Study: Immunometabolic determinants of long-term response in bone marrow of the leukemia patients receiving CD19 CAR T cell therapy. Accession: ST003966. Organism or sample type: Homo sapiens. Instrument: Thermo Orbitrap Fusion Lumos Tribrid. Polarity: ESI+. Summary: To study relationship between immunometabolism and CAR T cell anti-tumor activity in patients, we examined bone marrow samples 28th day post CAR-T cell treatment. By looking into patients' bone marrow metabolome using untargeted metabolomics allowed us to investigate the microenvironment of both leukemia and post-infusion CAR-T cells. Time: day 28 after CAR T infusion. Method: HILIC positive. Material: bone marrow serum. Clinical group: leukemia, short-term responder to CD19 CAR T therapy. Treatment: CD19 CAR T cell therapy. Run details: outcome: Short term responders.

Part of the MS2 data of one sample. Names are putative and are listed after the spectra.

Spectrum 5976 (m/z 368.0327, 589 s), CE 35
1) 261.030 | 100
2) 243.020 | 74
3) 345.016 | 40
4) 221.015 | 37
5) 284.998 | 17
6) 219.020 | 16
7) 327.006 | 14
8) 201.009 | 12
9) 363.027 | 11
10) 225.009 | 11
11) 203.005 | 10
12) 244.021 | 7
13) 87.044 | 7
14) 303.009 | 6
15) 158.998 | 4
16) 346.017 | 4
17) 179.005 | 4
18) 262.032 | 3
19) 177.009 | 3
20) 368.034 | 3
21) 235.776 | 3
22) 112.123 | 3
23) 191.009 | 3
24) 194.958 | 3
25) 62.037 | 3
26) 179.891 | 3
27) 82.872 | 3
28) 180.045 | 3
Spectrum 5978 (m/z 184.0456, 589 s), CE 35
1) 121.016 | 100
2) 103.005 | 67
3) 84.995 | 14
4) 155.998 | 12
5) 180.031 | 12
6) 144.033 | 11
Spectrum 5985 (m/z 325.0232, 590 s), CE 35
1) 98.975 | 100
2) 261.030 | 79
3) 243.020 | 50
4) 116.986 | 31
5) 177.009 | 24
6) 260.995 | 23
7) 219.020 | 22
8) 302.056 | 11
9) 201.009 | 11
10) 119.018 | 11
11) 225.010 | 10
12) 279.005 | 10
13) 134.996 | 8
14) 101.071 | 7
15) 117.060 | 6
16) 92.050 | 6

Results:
5976 (368.0327): No confident match or formula.
5978 (184.0456): No confident match or formula.
5985 (325.0232): No confident match or formula.
